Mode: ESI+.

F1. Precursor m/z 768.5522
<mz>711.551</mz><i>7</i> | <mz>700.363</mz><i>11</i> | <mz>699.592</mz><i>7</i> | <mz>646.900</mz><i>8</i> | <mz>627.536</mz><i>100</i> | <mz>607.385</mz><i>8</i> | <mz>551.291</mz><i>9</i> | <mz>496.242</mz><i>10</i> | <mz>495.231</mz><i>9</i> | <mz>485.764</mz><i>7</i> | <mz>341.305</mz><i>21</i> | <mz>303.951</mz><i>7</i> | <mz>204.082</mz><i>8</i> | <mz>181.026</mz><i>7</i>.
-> Ion formula C43H79NO8P+; adduct and structure open. Class: Glycerophospholipids. Estimated probability 1.00. Elutes at 28.4 min.

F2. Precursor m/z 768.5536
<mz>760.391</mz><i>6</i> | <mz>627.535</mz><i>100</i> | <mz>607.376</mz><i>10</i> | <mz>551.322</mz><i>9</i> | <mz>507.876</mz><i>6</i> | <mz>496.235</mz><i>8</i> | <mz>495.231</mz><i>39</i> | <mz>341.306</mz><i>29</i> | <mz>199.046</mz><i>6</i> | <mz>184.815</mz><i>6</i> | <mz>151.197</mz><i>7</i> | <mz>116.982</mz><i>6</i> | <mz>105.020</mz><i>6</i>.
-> Ion formula C43H79NO8P+; adduct and structure open. Class: Glycerophospholipids. Estimated probability 1.00. Elutes at 28.4 min.

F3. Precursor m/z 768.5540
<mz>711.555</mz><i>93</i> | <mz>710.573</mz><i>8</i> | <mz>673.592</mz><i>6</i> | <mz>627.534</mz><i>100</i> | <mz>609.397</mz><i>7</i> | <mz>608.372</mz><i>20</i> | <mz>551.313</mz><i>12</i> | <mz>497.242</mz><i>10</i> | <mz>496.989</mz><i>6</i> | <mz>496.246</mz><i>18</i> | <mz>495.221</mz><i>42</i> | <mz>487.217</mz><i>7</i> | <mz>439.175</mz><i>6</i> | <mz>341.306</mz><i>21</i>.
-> Likely formula C43H78NO8P ([M+H]+, ion C43H79NO8P+). Estimated probability 0.90. Elutes at 28.6 min.

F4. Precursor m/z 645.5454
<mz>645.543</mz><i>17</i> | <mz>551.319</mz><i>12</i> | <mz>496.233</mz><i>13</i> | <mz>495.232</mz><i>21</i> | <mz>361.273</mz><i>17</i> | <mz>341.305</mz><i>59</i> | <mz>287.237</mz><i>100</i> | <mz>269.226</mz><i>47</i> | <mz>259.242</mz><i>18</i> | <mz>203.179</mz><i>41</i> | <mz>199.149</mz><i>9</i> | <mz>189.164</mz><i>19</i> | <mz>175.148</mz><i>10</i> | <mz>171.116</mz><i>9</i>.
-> Likely formula C41H72O5 ([M+H]+, ion C41H73O5+). Class: Glycerolipids. Estimated probability 0.94. Elutes at 28.8 min.

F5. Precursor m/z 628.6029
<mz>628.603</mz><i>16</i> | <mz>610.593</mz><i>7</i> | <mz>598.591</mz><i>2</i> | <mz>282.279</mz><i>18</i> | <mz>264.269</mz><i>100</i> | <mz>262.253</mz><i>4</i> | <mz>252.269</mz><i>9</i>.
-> Likely formula C42H79NO3 ([M+H-H2O]+, ion C42H78NO2+). Estimated probability 0.96. Elutes at 29.0 min.

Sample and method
Organism or sample type: Mus musculus
Mass spectrometer: LTQ Orbitrap Velos
Study design: Lipid Data Analyzer software is evaluated for annotating lipid species and regio-isomers from LC-MS/MS data using HCD fragmentation on an Orbitrap Velos. Data include mouse liver lipid extracts and regio-isomeric diacylglycerol standards.
Sample: method: positive mode HCD, inclusion list long gradient; material: liver
Data set: MetaboLights MTBLS462 - GNPS Lipid Data Analyzer: Novel lipid species and identification of regio-isomeric lipid species (HCD characterization and regioisomer detection)
Repository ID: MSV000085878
